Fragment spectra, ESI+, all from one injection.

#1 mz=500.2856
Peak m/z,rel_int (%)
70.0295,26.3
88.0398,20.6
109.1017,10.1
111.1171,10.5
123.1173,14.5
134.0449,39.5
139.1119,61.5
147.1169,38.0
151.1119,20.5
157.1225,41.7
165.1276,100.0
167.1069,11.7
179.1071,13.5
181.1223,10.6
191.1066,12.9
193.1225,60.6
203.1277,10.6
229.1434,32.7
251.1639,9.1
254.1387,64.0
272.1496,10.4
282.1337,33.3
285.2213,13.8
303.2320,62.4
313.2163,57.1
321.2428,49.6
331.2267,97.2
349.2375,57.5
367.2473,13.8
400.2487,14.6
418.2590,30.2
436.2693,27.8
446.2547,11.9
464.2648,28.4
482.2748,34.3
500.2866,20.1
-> The ion is C25H42NO9+. Eluted at 6.2 min.
Peak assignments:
  70.0295 C3H4NO+
  88.0398 C3H6NO2+
  109.1017 C8H13+
  111.1171 C8H15+
  123.1173 C9H15+
  134.0449 C4H8NO4+
  139.1119 C9H15O+
  147.1169 C11H15+
  151.1119 C10H15O+
  157.1225 C9H17O2+
  165.1276 C11H17O+
  167.1069 C10H15O2+
  179.1071 C11H15O2+
  181.1223 C11H17O2+
  191.1066 C12H15O2+
  193.1225 C12H17O2+
  203.1277 C10H19O4+
  229.1434 C12H21O4+
  251.1639 C15H23O3+
  254.1387 C13H20NO4+
  272.1496 C13H22NO5+
  282.1337 C14H20NO5+
  285.2213 C20H29O+
  303.2320 C20H31O2+
  321.2428 C20H33O3+
  331.2267 C21H31O3+
  349.2375 C21H33O4+
  367.2473 C21H35O5+
  400.2487 C24H34NO4+
  418.2590 C24H36NO5+ (CH6O4 lost)
  436.2693 C24H38NO6+ (CH2O2 + H2O lost)
  446.2547 C25H36NO6+ (3 H2O lost)
  464.2648 C25H38NO7+ (2 H2O lost)
  482.2748 C25H40NO8+ (H2O lost)
  500.2866 C25H42NO9+ precursor

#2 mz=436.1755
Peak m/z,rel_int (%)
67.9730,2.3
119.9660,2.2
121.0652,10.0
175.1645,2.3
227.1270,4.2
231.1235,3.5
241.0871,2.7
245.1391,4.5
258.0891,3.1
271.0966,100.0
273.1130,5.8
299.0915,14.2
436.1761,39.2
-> Best ion formula, uncertain: C25H26NO6+. Eluted at 6.2 min.
Peak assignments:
  121.0652 C8H9O+
  271.0966 C16H15O4+
  273.1130 C16H17O4+
  299.0915 C17H15O5+
  436.1761 C25H26NO6+ precursor

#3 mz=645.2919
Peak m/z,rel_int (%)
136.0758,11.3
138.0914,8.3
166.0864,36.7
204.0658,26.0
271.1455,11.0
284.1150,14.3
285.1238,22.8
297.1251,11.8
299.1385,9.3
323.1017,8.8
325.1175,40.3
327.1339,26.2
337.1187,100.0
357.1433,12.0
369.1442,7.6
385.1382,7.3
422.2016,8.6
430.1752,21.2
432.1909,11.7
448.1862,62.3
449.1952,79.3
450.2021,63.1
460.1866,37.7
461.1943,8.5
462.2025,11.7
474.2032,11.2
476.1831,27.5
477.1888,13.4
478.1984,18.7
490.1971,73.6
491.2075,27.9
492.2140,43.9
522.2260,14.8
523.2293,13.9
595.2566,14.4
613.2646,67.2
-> Ion C35H41N4O8+, likely [M+H]+ of C35H40N4O8; structure open. Class: Tetrapyrroles and derivatives. Eluted at 6.3 min.
Peak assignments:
  136.0758 C8H10NO+
  138.0914 C8H12NO+
  166.0864 C9H12NO2+
  204.0658 C11H10NO3+
  271.1455 C16H19N2O2+
  284.1150 C16H16N2O3+•
  285.1238 C16H17N2O3+
  299.1385 C17H19N2O3+
  327.1339 C18H19N2O4+
  337.1187 C19H17N2O4+
  357.1433 C16H23NO8+•
  369.1442 C20H21N2O5+
  430.1752 C22H26N2O7+•
  432.1909 C22H28N2O7+•
  448.1862 C25H26N3O5+
  450.2021 C25H28N3O5+
  460.1866 C26H26N3O5+
  462.2025 C26H28N3O5+
  474.2032 C27H28N3O5+
  476.1831 C26H26N3O6+
  478.1984 C26H28N3O6+
  490.1971 C27H28N3O6+
  491.2075 C29H31O7+
  492.2140 C27H30N3O6+
  595.2566 C34H35N4O6+ (CH6O2 lost)
Possible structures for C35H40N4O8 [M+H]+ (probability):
  C=CC1=C(C)C(Cc2[nH]c(C3c4[nH]c(Cc5[nH]c(C=O)c(C)c5CCO)c(C)c4C(=O)C3C(=O)OC)c(CCC(=O)O)c2C)NC1=O: 0.46
  other: 0.54

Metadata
Study organism: Viridiplantae
Instrument: Orbitrap Fusion
Sample: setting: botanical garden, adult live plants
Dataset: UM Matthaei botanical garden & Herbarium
